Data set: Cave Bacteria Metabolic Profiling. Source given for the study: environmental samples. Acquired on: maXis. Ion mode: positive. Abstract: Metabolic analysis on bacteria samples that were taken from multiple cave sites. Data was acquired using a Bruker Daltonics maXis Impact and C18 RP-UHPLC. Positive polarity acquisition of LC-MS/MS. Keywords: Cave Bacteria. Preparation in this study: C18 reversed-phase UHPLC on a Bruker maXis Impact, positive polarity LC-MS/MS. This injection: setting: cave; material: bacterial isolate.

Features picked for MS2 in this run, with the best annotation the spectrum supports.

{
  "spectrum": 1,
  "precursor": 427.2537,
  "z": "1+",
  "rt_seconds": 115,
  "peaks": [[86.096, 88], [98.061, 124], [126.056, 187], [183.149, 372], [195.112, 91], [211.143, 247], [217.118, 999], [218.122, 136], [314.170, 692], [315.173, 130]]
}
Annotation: Ion C20H35N4O6+, likely [M+H]+ of C20H34N4O6; structure open.
Candidates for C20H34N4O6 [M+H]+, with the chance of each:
- CC(C)CC(N)C(=O)N1CCCC1C(=O)N1CCCC1C(=O)NC(C(=O)O)C(C)O (in silico): 0.12
- CCC(C)C(N)C(=O)N1CCCC1C(=O)N1CCCC1C(=O)NC(C(=O)O)C(C)O (in silico): 0.08
- none of these: 0.80
Peak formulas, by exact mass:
- 314.170 = C14H24N3O5+
- 217.118 = C9H17N2O4+
- 211.143 = C11H19N2O2+
- 195.112 = C10H15N2O2+
- 183.149 = C10H19N2O+
- 126.056 = C6H8NO2+
- 98.061 = C5H8NO+
- 86.096 = C5H12N+

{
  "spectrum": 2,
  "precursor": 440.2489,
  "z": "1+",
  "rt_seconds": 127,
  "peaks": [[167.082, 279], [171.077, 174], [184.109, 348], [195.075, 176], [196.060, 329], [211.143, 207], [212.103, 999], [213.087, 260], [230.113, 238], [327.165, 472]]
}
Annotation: Ion C20H34N5O6+, likely [M+H]+ of C20H33N5O6; structure open.
Candidates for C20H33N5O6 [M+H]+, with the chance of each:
- CCC(C)C(N)C(=O)N1CCCC1C(=O)NC(CC(N)=O)C(=O)N1CCCC1C(=O)O (in silico): 0.07
- CC(C)CC(N)C(=O)N1CCCC1C(=O)NC(CC(N)=O)C(=O)N1CCCC1C(=O)O (in silico): 0.05
- none of these: 0.88
Peak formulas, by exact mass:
- 327.165 = C14H23N4O5+
- 230.113 = C9H16N3O4+
- 213.087 = C9H13N2O4+
- 212.103 = C9H14N3O3+
- 211.143 = C11H19N2O2+
- 195.075 = C9H11N2O3+
- 184.109 = C8H14N3O2+
- 171.077 = C7H11N2O3+
- 167.082 = C8H11N2O2+

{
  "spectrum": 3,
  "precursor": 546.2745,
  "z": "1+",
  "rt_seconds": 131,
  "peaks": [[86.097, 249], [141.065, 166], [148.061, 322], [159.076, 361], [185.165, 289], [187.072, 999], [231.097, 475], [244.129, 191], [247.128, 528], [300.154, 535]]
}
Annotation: Ion C23H40N5O10+, likely [M+H]+ of C23H39N5O10; structure open.
Peak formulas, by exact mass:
- 247.128 = C10H19N2O5+
- 244.129 = C10H18N3O4+
- 231.097 = C9H15N2O5+
- 187.072 = C7H11N2O4+
- 185.165 = C10H21N2O+
- 159.076 = C6H11N2O3+
- 141.065 = C6H9N2O2+
- 86.097 = C5H12N+

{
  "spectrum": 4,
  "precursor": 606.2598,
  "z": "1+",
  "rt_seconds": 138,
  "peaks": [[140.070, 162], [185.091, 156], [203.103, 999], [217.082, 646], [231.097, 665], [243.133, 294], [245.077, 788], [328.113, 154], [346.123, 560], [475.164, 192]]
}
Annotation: Ion C24H40N5O13+, likely [M+H]+ of C24H39N5O13; structure open. Class: Carboxylic acids and derivatives.
Candidates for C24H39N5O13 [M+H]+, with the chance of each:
- CCC(C)C(NC(=O)C(CCC(=O)O)NC(=O)C(CC(=O)O)NC(=O)C(CCC(=O)O)NC(=O)C(N)C(C)O)C(=O)O (in silico): 0.06
- CC(C)CC(NC(=O)C(CCC(=O)O)NC(=O)C(CC(=O)O)NC(=O)C(CCC(=O)O)NC(=O)C(N)C(C)O)C(=O)O (in silico): 0.04
- none of these: 0.90
Peak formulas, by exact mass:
- 475.164 = C18H27N4O11+
- 245.077 = C9H13N2O6+
- 243.133 = C11H19N2O4+
- 231.097 = C9H15N2O5+
- 217.082 = C8H13N2O5+
- 203.103 = C8H15N2O4+
- 185.091 = C8H13N2O3+
- 140.070 = C7H10NO2+

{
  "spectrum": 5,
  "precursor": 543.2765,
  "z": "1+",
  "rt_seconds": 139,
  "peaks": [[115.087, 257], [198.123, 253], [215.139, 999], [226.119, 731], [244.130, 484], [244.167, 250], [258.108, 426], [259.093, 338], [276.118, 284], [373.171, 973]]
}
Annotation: Ion C23H39N6O9+, likely [M+H]+ of C23H38N6O9; structure open.
Peak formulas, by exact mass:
- 258.108 = C10H16N3O5+
- 244.167 = C11H22N3O3+
- 244.130 = C10H18N3O4+
- 226.119 = C10H16N3O3+
- 215.139 = C10H19N2O3+
- 198.123 = C9H16N3O2+
- 115.087 = C5H11N2O+

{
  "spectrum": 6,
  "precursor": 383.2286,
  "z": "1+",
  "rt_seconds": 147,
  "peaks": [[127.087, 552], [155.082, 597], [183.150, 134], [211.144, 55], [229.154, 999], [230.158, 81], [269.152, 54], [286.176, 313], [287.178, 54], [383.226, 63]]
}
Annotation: Ion C18H31N4O5+, likely [M+H]+ of C18H30N4O5; structure open. Class: Polypeptides.
Candidates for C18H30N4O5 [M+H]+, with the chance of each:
- CCC(C)C(NC(=O)C1CCCN1C(=O)CNC(=O)C1CCCN1)C(=O)O (in silico): 0.09
- CC(C)CC(NC(=O)C1CCCN1C(=O)CNC(=O)C1CCCN1)C(=O)O (in silico): 0.05
- none of these: 0.86
Peak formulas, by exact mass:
- 383.226 = precursor
- 286.176 = C13H24N3O4+ (C5H7NO lost)
- 229.154 = C11H21N2O3+
- 211.144 = C11H19N2O2+
- 183.150 = C10H19N2O+
- 155.082 = C7H11N2O2+
- 127.087 = C6H11N2O+

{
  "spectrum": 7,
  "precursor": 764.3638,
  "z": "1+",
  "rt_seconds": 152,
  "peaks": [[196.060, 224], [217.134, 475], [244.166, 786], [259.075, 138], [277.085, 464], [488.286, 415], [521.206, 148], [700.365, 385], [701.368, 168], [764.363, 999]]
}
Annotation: Ion C35H54N7O10S+, likely [M+H]+ of C35H53N7O10S; structure open. Class: Polypeptides.
Candidates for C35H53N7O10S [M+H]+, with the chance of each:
- CS(=O)CCC(NC(=O)C(N)CCC(=O)O)C(=O)N1CCCC1C(=O)NC(Cc1ccccc1)C(=O)N1CCCC1C(=O)NC(CCCCN)C(=O)O (in silico): 0.23
- none of these: 0.77
Peak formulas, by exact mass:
- 764.363 = precursor
- 244.166 = C11H22N3O3+
- 217.134 = C13H17N2O+

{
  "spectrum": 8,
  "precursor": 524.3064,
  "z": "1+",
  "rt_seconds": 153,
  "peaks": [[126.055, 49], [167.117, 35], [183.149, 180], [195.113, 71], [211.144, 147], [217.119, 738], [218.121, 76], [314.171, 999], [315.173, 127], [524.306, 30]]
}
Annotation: Ion C25H42N5O7+, likely [M+H]+ of C25H41N5O7; structure open. Class: Polypeptides.
Candidates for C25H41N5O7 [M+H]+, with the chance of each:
- CCC(C)C(NC(=O)C1CCCN1)C(=O)N1CCCC1C(=O)N1CCCC1C(=O)NC(C(=O)O)C(C)O (in silico): 0.16
- CC(C)CC(NC(=O)C1CCCN1)C(=O)N1CCCC1C(=O)N1CCCC1C(=O)NC(C(=O)O)C(C)O (in silico): 0.08
- none of these: 0.76
Peak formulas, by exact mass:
- 524.306 = precursor
- 314.171 = C14H24N3O5+
- 217.119 = C9H17N2O4+
- 211.144 = C11H19N2O2+
- 195.113 = C10H15N2O2+
- 183.149 = C10H19N2O+
- 126.055 = C6H8NO2+

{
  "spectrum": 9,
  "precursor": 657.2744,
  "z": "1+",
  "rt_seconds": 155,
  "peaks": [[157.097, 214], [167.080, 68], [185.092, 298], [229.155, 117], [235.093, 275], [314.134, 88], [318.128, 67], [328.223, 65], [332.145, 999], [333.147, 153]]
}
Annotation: Ion formula C27H41N6O13+; adduct and structure open. Class: Peptidomimetics.
Peak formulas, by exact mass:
- 229.155 = C11H21N2O3+
- 185.092 = C8H13N2O3+
- 157.097 = C7H13N2O2+

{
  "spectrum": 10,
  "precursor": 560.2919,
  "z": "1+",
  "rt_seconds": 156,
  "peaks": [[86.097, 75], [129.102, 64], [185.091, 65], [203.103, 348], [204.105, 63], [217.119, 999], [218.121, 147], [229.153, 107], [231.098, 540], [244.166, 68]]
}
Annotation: Ion C24H42N5O10+, likely [M+H]+ of C24H41N5O10; structure open. Class: Polypeptides.
Candidates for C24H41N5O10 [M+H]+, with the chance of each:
- CCC(C)C(NC(=O)C(CCC(=O)O)NC(=O)C(N)C(C)O)C(=O)N1CCCC1C(=O)NC(C(=O)O)C(C)O (in silico): 0.12
- CC(C)CC(NC(=O)C(CCC(=O)O)NC(=O)C(N)C(C)O)C(=O)N1CCCC1C(=O)NC(C(=O)O)C(C)O (in silico): 0.07
- none of these: 0.81
Peak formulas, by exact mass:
- 244.166 = C11H22N3O3+
- 231.098 = C9H15N2O5+
- 229.153 = C11H21N2O3+
- 217.119 = C9H17N2O4+
- 203.103 = C8H15N2O4+
- 185.091 = C8H13N2O3+
- 129.102 = C6H13N2O+
- 86.097 = C5H12N+

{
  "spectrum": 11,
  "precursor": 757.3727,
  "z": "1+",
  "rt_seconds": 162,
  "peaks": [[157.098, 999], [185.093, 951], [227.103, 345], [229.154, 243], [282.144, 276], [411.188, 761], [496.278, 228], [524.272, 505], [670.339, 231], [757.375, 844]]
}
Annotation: Ion C32H53N8O13+, likely [M+H]+ of C32H52N8O13; structure open.
Peak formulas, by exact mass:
- 757.375 = precursor
- 670.339 = C29H48N7O11+ (C3H5NO2 lost)
- 185.093 = C8H13N2O3+
- 157.098 = C7H13N2O2+

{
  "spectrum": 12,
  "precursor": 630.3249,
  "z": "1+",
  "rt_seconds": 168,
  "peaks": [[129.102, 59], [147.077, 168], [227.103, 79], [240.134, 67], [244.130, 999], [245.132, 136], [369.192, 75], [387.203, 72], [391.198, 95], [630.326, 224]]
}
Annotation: Ion C30H44N7O8+, likely [M+H]+ of C30H43N7O8; structure open. Class: Polypeptides.
Candidates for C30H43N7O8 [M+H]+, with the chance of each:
- NCCCCC(NC(=O)C1CCC(=O)N1)C(=O)NC(Cc1ccccc1)C(=O)N1CCCC1C(=O)NC(CCC(N)=O)C(=O)O (in silico): 0.23
- none of these: 0.77
Peak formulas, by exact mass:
- 630.326 = precursor
- 240.134 = C11H18N3O3+
- 147.077 = C5H11N2O3+
- 129.102 = C6H13N2O+

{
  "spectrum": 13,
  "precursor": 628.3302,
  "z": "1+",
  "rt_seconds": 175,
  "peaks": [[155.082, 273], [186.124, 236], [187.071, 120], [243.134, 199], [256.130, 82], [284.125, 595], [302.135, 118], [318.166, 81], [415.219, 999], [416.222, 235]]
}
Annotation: Ion C27H46N7O10+, likely [M+H]+ of C27H45N7O10; structure open.
Candidates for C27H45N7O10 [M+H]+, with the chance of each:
- CCC(C)C(NC(=O)C(CCC(=O)O)NC(=O)CNC(=O)C1CCCN1C(=O)C(NC(=O)C(N)CC(N)=O)C(C)C)C(=O)O (in silico): 0.08
- CC(C)CC(NC(=O)C(CCC(=O)O)NC(=O)CNC(=O)C1CCCN1C(=O)C(NC(=O)C(N)CC(N)=O)C(C)C)C(=O)O (in silico): 0.03
- none of these: 0.89
Peak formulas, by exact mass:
- 186.124 = C8H16N3O2+
- 155.082 = C7H11N2O2+

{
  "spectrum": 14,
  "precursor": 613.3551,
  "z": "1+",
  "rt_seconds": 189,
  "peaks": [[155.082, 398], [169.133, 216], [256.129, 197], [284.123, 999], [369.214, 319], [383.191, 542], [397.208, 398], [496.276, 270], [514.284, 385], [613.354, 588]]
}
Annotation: Ion C28H49N6O9+, likely [M+H]+ of C28H48N6O9; structure open.
Peak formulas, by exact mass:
- 613.354 = precursor
- 514.284 = C23H40N5O8+ (C5H9NO lost)
- 496.276 = C23H38N5O7+
- 256.129 = C11H18N3O4+
- 169.133 = C9H17N2O+
- 155.082 = C7H11N2O2+

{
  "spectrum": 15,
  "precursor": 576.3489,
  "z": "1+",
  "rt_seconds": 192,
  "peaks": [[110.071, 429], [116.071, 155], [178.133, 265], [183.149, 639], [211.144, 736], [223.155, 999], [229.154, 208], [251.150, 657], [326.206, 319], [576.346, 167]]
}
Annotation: Ion C28H46N7O6+, likely [M+H]+ of C28H45N7O6; structure open. Class: Polypeptides.
Candidates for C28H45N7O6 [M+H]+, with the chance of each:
- CC(C)CC(NC(=O)C1CCCN1C(=O)C(CC(C)C)NC(=O)C(N)Cc1cnc[nH]1)C(=O)N1CCCC1C(=O)O: 0.13
- CCC(C)C(NC(=O)C1CCCN1C(=O)C(NC(=O)C(N)Cc1cnc[nH]1)C(C)CC)C(=O)N1CCCC1C(=O)O (in silico): 0.04
- CCC(C)C(NC(=O)C(N)Cc1cnc[nH]1)C(=O)N1CCCC1C(=O)NC(CC(C)C)C(=O)N1CCCC1C(=O)O (in silico): 0.03
- none of these: 0.80
Peak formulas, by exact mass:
- 576.346 = precursor
- 229.154 = C11H21N2O3+
- 211.144 = C11H19N2O2+
- 183.149 = C10H19N2O+
- 178.133 = C10H16N3+
- 116.071 = C5H10NO2+
- 110.071 = C5H8N3+

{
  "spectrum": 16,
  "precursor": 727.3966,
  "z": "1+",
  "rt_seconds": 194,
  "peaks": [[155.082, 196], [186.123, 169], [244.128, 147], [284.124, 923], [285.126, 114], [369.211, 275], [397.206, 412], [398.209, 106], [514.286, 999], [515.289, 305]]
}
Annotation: Ion C32H55N8O11+, likely [M+H]+ of C32H54N8O11; structure open.
Candidates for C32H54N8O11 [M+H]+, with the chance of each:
- CCC(C)C(NC(=O)C(CCC(=O)O)NC(=O)CNC(=O)C1CCCN1C(=O)C(NC(=O)C(N)CC(N)=O)C(C)C)C(=O)NC(C(=O)O)C(C)C (in silico): 0.08
- CC(C)CC(NC(=O)C(CCC(=O)O)NC(=O)CNC(=O)C1CCCN1C(=O)C(NC(=O)C(N)CC(N)=O)C(C)C)C(=O)NC(C(=O)O)C(C)C (in silico): 0.03
- none of these: 0.89
Peak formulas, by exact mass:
- 186.123 = C8H16N3O2+
- 155.082 = C7H11N2O2+

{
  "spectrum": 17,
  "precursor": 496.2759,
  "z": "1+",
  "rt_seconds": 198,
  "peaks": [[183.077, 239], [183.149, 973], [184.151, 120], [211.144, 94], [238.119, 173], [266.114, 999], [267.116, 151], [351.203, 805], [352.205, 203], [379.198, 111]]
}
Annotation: Ion C23H38N5O7+, likely [M+H]+ of C23H37N5O7; structure open. Class: Polypeptides.
Candidates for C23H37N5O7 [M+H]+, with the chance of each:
- CCC(C)C(NC(=O)C1CCCN1C(=O)CNC(=O)C1CCC(=O)N1)C(=O)NC(C(=O)O)C(C)C (in silico): 0.15
- CC(C)CC(NC(=O)C1CCCN1C(=O)CNC(=O)C1CCC(=O)N1)C(=O)NC(C(=O)O)C(C)C (in silico): 0.04
- none of these: 0.81
Peak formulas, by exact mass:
- 379.198 = C18H27N4O5+
- 351.203 = C17H27N4O4+
- 266.114 = C12H16N3O4+
- 238.119 = C11H16N3O3+
- 211.144 = C11H19N2O2+
- 183.149 = C10H19N2O+
- 183.077 = C8H11N2O3+

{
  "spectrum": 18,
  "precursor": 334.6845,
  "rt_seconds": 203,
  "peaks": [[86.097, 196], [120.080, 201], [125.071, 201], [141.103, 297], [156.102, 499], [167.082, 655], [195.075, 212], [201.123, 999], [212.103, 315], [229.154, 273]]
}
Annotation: No annotation.

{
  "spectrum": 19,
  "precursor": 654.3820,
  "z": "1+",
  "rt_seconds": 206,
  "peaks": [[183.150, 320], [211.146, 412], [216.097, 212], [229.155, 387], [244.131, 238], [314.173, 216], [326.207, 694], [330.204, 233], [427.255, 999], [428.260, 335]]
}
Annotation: Ion C30H52N7O9+, likely [M+H]+ of C30H51N7O9; structure open. Class: Polypeptides.
Candidates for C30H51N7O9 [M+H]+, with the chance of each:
- CCC(C)C(NC(=O)C(N)CC(N)=O)C(=O)N1CCCC1C(=O)N1CCCC1C(=O)NC(CC(C)C)C(=O)NC(C(=O)O)C(C)O: 0.18
- CC(C)CC(NC(=O)C1CCCN1C(=O)C1CCCN1C(=O)C(CC(C)C)NC(=O)C(N)CC(N)=O)C(=O)NC(C(=O)O)C(C)O: 0.07
- CC(C)CC(N)C(=O)NC(CC(N)=O)C(=O)N1CCCC1C(=O)N1CCCC1C(=O)NC(CC(C)C)C(=O)NC(C(=O)O)C(C)O (in silico): 0.03
- none of these: 0.72
Peak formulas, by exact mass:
- 229.155 = C11H21N2O3+
- 211.146 = C11H19N2O2+
- 183.150 = C10H19N2O+

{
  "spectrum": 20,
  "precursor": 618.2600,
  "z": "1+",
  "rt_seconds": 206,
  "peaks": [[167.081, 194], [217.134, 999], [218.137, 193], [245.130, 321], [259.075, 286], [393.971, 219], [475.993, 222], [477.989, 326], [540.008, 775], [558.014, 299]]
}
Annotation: Ion C29H40N5O8S+, likely [M+H]+ of C29H39N5O8S; structure open. Class: Polypeptides.
Candidates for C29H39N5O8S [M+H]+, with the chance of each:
- CS(=O)CCC(NC(=O)C1CCC(=O)N1)C(=O)N1CCCC1C(=O)NC(Cc1ccccc1)C(=O)N1CCCC1C(=O)O (in silico): 0.20
- none of these: 0.80
Peak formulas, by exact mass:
- 217.134 = C13H17N2O+
- 167.081 = C8H11N2O2+

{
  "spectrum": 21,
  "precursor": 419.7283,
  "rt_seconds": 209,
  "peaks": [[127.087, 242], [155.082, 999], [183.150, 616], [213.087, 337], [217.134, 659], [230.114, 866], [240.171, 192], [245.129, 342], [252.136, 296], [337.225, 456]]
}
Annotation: Unassigned.

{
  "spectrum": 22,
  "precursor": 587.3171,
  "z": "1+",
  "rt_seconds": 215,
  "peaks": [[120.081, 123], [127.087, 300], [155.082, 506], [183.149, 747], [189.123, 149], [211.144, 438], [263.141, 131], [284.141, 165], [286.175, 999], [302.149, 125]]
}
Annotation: Ion C29H43N6O7+, likely [M+H]+ of C29H42N6O7; structure open.
Candidates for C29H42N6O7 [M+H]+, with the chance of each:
- CC(C)CC(NC(=O)C1CCCN1C(=O)C(Cc1ccccc1)NC(=O)C1CCCN1C(=O)CN)C(=O)NCC(=O)O (in silico): 0.13
- CCC(C)C(NC(=O)C1CCCN1C(=O)C(Cc1ccccc1)NC(=O)C1CCCN1C(=O)CN)C(=O)NCC(=O)O (in silico): 0.06
- none of these: 0.81
Peak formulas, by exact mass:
- 211.144 = C11H19N2O2+
- 189.123 = C8H17N2O3+
- 183.149 = C10H19N2O+
- 155.082 = C7H11N2O2+
- 127.087 = C6H11N2O+
- 120.081 = C8H10N+

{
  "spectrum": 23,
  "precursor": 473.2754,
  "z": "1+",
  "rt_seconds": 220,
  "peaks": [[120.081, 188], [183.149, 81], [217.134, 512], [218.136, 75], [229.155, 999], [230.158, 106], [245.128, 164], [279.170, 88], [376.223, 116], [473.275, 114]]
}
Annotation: Ion C25H37N4O5+, likely [M+H]+ of C25H36N4O5; structure open. Class: Polypeptides.
Peak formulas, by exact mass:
- 473.275 = precursor
- 376.223 = C20H30N3O4+ (C5H7NO lost)
- 279.170 = C15H23N2O3+
- 245.128 = C14H17N2O2+
- 229.155 = C11H21N2O3+
- 217.134 = C13H17N2O+
- 183.149 = C10H19N2O+
- 120.081 = C8H10N+

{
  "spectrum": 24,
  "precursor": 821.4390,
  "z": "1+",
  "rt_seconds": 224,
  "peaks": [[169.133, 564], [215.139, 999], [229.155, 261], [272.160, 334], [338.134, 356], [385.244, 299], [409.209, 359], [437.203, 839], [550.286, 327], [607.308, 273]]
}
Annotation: Ion C38H61N8O12+, likely [M+H]+ of C38H60N8O12; structure open.
Candidates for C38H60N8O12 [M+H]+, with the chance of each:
- CC(C)CC(NC(=O)C(NC(=O)C1CCCN1C(=O)C(CCC(=O)O)NC(=O)C1CCC(=O)N1)C(C)C)C(=O)NCC(=O)N1CCCC1C(=O)NC(C(=O)O)C(C)C (in silico): 0.20
- none of these: 0.80
Peak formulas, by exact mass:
- 169.133 = C9H17N2O+

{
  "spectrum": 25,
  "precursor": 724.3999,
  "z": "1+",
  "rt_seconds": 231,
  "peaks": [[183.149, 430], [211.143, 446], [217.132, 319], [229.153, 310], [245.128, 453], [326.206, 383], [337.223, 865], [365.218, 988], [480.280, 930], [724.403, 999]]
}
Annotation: Ion C37H54N7O8+, likely [M+H]+ of C37H53N7O8; structure open. Class: Polypeptides.
Candidates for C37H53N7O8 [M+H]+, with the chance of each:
- CCC(C)C(NC(=O)C1CCCN1C(=O)CNC(=O)C1CCCN1C(=O)C(Cc1ccccc1)NC(=O)C1CCCN1)C(=O)N1CCCC1C(=O)O (in silico): 0.15
- CC(C)CC(NC(=O)C1CCCN1C(=O)CNC(=O)C1CCCN1C(=O)C(Cc1ccccc1)NC(=O)C1CCCN1)C(=O)N1CCCC1C(=O)O (in silico): 0.03
- none of these: 0.82
Peak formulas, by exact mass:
- 724.403 = precursor
- 245.128 = C14H17N2O2+
- 229.153 = C11H21N2O3+
- 211.143 = C11H19N2O2+
- 183.149 = C10H19N2O+

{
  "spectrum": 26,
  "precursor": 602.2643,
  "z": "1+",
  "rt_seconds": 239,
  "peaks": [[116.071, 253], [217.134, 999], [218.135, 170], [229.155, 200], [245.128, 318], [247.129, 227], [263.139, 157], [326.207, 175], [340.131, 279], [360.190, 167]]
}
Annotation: Ion C29H40N5O7S+, likely [M+H]+ of C29H39N5O7S; structure open.
Candidates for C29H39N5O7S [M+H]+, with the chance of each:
- CSCCC(NC(=O)C1CCC(=O)N1)C(=O)N1CCCC1C(=O)NC(Cc1ccccc1)C(=O)N1CCCC1C(=O)O (in silico): 0.22
- none of these: 0.78
Peak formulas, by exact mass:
- 263.139 = C14H19N2O3+
- 245.128 = C14H17N2O2+
- 229.155 = C11H21N2O3+
- 217.134 = C13H17N2O+
- 116.071 = C5H10NO2+

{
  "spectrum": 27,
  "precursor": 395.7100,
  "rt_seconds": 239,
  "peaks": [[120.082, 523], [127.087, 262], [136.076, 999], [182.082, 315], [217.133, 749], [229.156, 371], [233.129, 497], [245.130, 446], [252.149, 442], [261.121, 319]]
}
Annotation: No confident match or formula.

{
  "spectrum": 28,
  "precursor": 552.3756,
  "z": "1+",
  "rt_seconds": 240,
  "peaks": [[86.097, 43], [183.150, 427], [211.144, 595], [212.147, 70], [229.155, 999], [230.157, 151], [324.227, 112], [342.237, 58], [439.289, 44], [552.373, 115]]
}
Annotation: Ion C28H50N5O6+, likely [M+H]+ of C28H49N5O6; structure open. Class: Carboxylic acids and derivatives.
Candidates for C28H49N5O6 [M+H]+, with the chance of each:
- CC(C)CC(N)C(=O)N1CCCC1C(=O)NC(CC(C)C)C(=O)N1CCCC1C(=O)NC(CC(C)C)C(=O)O: 0.33
- CCC(C)C(N)C(=O)N1CCCC1C(=O)NC(C(=O)N1CCCC1C(=O)NC(C(=O)O)C(C)CC)C(C)CC (in silico): 0.10
- none of these: 0.57
Peak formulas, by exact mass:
- 552.373 = precursor
- 439.289 = C22H39N4O5+
- 229.155 = C11H21N2O3+
- 211.144 = C11H19N2O2+
- 183.150 = C10H19N2O+
- 86.097 = C5H12N+

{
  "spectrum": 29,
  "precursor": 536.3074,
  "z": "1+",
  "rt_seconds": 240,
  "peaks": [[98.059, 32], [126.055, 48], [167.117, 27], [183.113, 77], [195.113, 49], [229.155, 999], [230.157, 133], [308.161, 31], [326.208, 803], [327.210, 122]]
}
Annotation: Ion C26H42N5O7+, likely [M+H]+ of C26H41N5O7; structure open. Class: Polypeptides.
Candidates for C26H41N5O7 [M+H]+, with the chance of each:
- CCC(C)C(NC(=O)C1CCCN1C(=O)C1CCCN1C(=O)C(NC(=O)C1CCC(=O)N1)C(C)C)C(=O)O (in silico): 0.10
- CC(C)CC(NC(=O)C1CCCN1C(=O)C1CCCN1C(=O)C(NC(=O)C1CCC(=O)N1)C(C)C)C(=O)O (in silico): 0.06
- none of these: 0.84
Peak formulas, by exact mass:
- 326.208 = C16H28N3O4+
- 229.155 = C11H21N2O3+
- 195.113 = C10H15N2O2+
- 183.113 = C9H15N2O2+
- 126.055 = C6H8NO2+

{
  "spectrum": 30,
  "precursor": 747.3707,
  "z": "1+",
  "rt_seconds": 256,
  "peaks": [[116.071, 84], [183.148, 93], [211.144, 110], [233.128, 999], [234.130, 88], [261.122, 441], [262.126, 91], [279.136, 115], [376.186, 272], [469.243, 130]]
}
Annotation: Ion C39H51N6O9+, likely [M+H]+ of C39H50N6O9; structure open. Class: Polypeptides.
Peak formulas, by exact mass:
- 233.128 = C13H17N2O2+
- 211.144 = C11H19N2O2+
- 183.148 = C10H19N2O+
- 116.071 = C5H10NO2+

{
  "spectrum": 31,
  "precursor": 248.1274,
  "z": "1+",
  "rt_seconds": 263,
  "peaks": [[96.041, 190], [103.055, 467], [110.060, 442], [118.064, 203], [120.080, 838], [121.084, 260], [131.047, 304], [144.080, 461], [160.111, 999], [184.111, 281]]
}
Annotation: Ion C14H18NO3+, likely [M+H]+ of C14H17NO3; structure open.
Candidates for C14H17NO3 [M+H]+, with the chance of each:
- 2-(4-oxopent-2-en-2-ylamino)-3-phenylpropanoic acid, CC(=O)C=C(C)NC(Cc1ccccc1)C(=O)O: 0.42
- none of these: 0.58
Peak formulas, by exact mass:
- 184.111 = C13H14N+ (CH2O2 + H2O lost)
- 160.111 = C11H14N+ (C3H4O3 lost)
- 144.080 = C10H10N+
- 120.080 = C8H10N+
- 118.064 = C8H8N+
- 110.060 = C6H8NO+
- 103.055 = C8H7+

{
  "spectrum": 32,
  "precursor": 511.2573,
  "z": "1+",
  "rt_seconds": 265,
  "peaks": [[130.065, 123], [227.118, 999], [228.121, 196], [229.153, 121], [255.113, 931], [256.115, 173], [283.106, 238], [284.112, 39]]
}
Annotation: Ion C27H35N4O6+, likely [M+H]+ of C27H34N4O6; structure open.
Peak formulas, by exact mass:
- 255.113 = C15H15N2O2+
- 229.153 = C11H21N2O3+
- 227.118 = C14H15N2O+
- 130.065 = C9H8N+

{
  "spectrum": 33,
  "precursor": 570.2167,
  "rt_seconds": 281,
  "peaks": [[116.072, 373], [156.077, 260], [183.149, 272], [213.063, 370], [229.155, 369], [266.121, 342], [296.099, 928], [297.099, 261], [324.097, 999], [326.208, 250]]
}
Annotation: Unassigned.

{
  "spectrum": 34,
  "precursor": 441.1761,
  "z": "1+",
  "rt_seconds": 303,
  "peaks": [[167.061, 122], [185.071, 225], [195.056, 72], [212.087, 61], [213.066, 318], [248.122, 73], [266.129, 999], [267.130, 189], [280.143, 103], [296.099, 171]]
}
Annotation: Ion C22H25N4O6+, likely [M+H]+ of C22H24N4O6; structure open. Class: Carboxylic acids and derivatives.
Candidates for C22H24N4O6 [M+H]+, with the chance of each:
- CC(C)C(NC(=O)c1cc2c(cn1)[nH]c1ccccc12)C(=O)NC(CCC(=O)O)C(=O)O (in silico): 0.22
- none of these: 0.78
Peak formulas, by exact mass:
- 280.143 = C17H18N3O+
- 266.129 = C16H16N3O+
- 248.122 = C9H18N3O5+
- 213.066 = C12H9N2O2+
- 212.087 = C5H14N3O6+
- 195.056 = C12H7N2O+
- 185.071 = C11H9N2O+
- 167.061 = C11H7N2+

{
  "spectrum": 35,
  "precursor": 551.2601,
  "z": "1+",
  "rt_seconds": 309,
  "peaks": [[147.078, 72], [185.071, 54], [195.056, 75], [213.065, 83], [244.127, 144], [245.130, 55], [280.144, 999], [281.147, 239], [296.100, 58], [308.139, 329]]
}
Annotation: Ion C28H35N6O6+, likely [M+H]+ of C28H34N6O6; structure open. Class: Carboxylic acids and derivatives.
Peak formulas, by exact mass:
- 280.144 = C17H18N3O+
- 213.065 = C12H9N2O2+
- 195.056 = C12H7N2O+
- 185.071 = C11H9N2O+
- 147.078 = C5H11N2O3+

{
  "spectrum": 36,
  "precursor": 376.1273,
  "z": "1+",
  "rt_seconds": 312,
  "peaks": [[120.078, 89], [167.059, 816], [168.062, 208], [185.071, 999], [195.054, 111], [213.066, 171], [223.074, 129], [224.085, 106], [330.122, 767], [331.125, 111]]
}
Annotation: Ion C21H18N3O4+, likely [M+H]+ of C21H17N3O4; structure open.
Candidates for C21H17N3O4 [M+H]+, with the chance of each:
- O=C(NC(Cc1ccc(O)cc1)C(=O)O)c1cc2c(cn1)[nH]c1ccccc12: 0.17
- O=C(NC(Cc1ccc(O)cc1)C(=O)O)c1nccc2c1[nH]c1ccccc12 (in silico): 0.16
- none of these: 0.67
Peak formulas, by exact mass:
- 330.122 = C20H16N3O2+ (CH2O2 lost)
- 213.066 = C12H9N2O2+
- 195.054 = C12H7N2O+
- 185.071 = C11H9N2O+
- 167.059 = C11H7N2+

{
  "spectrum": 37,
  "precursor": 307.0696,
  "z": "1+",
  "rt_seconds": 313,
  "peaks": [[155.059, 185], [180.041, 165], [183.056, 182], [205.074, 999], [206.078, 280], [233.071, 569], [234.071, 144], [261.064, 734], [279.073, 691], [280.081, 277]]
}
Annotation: Ion C17H11N2O4+, likely [M+H]+ of C17H10N2O4; structure open.
Candidates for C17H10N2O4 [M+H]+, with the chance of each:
- O=C(O)c1cc2c([nH]c3ccccc32)c(C(=O)c2ccco2)n1 (in silico): 0.14
- O=Cc1ccc(-c2nc(C(=O)O)cc3c2[nH]c2ccccc23)o1 (in silico): 0.03
- none of these: 0.83
Peak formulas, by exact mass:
- 279.073 = C16H11N2O3+ (CO lost)
- 261.064 = C16H9N2O2+ (CH2O2 lost)
- 233.071 = C15H9N2O+ (C2H2O3 lost)
- 205.074 = C14H9N2+
- 183.056 = C11H7N2O+
- 155.059 = C10H7N2+

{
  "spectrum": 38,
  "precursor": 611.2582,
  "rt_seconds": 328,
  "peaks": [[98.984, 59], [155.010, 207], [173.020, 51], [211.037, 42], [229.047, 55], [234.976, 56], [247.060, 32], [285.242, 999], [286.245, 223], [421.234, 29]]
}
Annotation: Unknown.

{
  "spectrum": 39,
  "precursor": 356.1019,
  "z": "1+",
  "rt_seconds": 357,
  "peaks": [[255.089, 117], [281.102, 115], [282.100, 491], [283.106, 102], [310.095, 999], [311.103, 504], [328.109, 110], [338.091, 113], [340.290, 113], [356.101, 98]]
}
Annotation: Ion C21H14N3O3+, likely [M+H]+ of C21H13N3O3; structure open.
Candidates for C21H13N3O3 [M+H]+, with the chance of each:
- Pityriacitrin B, O=C(O)c1cc2c([nH]c3ccccc32)c(C(=O)c2c[nH]c3ccccc23)n1: 0.43
- O=C(O)c1cc2c([nH]c3ccccc32)c(=O)c(-c2c[nH]c3ccccc23)n1: 0.10
- none of these: 0.47
Peak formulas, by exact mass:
- 356.101 = precursor
- 338.091 = C21H12N3O2+ (H2O lost)
- 328.109 = C20H14N3O2+ (CO lost)
- 310.095 = C20H12N3O+ (CH2O2 lost)

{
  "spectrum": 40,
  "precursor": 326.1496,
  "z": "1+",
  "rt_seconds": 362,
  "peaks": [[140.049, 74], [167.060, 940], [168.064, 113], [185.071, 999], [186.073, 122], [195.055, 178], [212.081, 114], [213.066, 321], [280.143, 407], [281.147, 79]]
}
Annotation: Ion C18H20N3O3+, likely [M+H]+ of C18H19N3O3; structure open.
Candidates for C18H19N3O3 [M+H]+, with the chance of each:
- CCC(C)C(NC(=O)c1cc2c(cn1)[nH]c1ccccc12)C(=O)O: 0.12
- CCC(C)C(NC(=O)c1nccc2c1[nH]c1ccccc12)C(=O)O (in silico): 0.09
- CC(C)CC(NC(=O)c1cc2c(cn1)[nH]c1ccccc12)C(=O)O: 0.05
- none of these: 0.74
Peak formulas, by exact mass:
- 280.143 = C17H18N3O+ (CH2O2 lost)
- 213.066 = C12H9N2O2+
- 212.081 = C12H10N3O+
- 195.055 = C12H7N2O+
- 185.071 = C11H9N2O+
- 167.060 = C11H7N2+
- 140.049 = C10H6N+
